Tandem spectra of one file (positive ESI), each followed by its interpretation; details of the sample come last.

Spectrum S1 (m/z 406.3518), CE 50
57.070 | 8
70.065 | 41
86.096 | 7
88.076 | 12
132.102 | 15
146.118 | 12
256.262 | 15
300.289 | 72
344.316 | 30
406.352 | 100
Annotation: Peaks explained: 344.316 C20H42NO3+, 300.289 C18H38NO2+, 132.102 C6H14NO2+, 70.065 C4H8N+. Ion formula C22H48NO5+; adduct and structure open. Likely class: Organonitrogen compounds. tR 0.9 min.

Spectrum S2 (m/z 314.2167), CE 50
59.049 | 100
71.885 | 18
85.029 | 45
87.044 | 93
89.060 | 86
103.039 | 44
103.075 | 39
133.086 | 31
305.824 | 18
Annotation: Assigned ions: 103.075 C5H11O2+, 103.039 C4H7O3+, 89.060 C4H9O2+, 87.044 C4H7O2+, 85.029 C4H5O2+, 59.049 C3H7O+. Ion C13H32NO7+, likely [M+NH4]+ of C13H28O7; structure open. Likely class: Organooxygen compounds. tR 0.9 min.
Ranked candidates for C13H28O7 [M+NH4]+: hexaethylene glycol monomethyl ether, COCCOCCOCCOCCOCCOCCO: 43%; COCCOCCOCCOCCOCC(OC)OC (in silico): 5%; other: 52%

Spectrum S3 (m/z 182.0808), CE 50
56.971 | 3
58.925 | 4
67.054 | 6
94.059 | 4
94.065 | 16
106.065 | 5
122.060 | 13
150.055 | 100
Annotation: Main product ions: 150.055 C8H8NO2+, 122.060 C7H8NO+, 94.065 C6H8N+, 67.054 C5H7+. Ion formula C9H12NO3+; adduct and structure open. tR 1.0 min.

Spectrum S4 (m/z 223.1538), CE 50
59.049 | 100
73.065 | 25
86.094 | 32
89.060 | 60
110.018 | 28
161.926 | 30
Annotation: Peaks explained: 89.060 C4H9O2+, 73.065 C4H9O+, 59.049 C3H7O+. Ion C10H23O5+, likely [M+H]+ of C10H22O5; structure open. Likely class: Organooxygen compounds. tR 0.9 min.

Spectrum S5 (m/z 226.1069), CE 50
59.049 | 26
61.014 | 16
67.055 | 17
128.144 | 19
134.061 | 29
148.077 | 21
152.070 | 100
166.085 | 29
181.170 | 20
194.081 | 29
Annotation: Ion formula C11H16NO4+; adduct and structure open. tR 0.9 min.
Ranked candidates for C11H15NO4 [M+H]+: COCc1c(CO)cnc(C)c1OC(C)=O: 20%; other: 80%

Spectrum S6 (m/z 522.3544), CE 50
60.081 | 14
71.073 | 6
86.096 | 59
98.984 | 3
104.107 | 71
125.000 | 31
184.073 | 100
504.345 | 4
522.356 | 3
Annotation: Assigned ions: 184.073 C5H15NO4P+, 104.107 C5H14NO+. Lipid: LPC 18:1 (C26H52NO7P, [M+H]+). tR 0.9 min.

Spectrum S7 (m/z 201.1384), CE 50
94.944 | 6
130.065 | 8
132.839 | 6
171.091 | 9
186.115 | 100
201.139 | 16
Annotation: Fragments: 171.091 C11H11N2+, 130.065 C9H8N+. Ion C13H17N2+, likely [M+H]+ of C13H16N2; structure open. tR 1.0 min.

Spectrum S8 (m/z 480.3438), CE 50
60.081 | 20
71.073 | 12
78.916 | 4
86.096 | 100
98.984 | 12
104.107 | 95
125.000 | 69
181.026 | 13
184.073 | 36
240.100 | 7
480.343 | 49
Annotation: Ion formula C24H51NO6P+; adduct and structure open. Likely class: Glycerophospholipids. tR 1.0 min.

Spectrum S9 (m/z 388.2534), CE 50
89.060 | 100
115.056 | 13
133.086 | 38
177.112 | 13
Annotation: C16H34O9, seen as [M+NH4]+; assigned to Octaethylene glycol, OCCOCCOCCOCCOCCOCCOCCOCCO. Likely class: Organooxygen compounds. tR 0.9 min.
Ranked candidates for C16H34O9 [M+NH4]+: Octaethylene glycol, OCCOCCOCCOCCOCCOCCOCCOCCO: 91%; other: 9%

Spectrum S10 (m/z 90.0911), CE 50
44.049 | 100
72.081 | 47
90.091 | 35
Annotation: Ion C4H12NO+, likely [M+H]+ of C4H11NO; structure open. Likely class: Organonitrogen compounds. tR 1.0 min.
Ranked candidates for C4H11NO [M+H]+: 2-(ethylamino)ethanol, CCNCCO: 27%; Dimethylethanolamine, CN(C)CCO: 25%; 3-(methylamino)propan-1-ol, CNCCCO: 5%; other: 43%

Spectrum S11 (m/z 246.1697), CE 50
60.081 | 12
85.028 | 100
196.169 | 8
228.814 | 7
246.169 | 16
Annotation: Assigned ions: 85.028 C4H5O2+, 60.081 C3H10N+. Ion formula C12H24NO4+; adduct and structure open. tR 1.0 min.

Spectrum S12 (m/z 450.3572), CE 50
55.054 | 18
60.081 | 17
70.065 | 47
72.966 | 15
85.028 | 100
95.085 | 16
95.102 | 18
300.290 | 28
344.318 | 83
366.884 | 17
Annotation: Ion formula C27H48NO4+; adduct and structure open. Likely class: Fatty Acyls. tR 0.9 min.

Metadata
MS platform: Thermo Orbitrap Exploris 240
Run type: pooled QC
Sample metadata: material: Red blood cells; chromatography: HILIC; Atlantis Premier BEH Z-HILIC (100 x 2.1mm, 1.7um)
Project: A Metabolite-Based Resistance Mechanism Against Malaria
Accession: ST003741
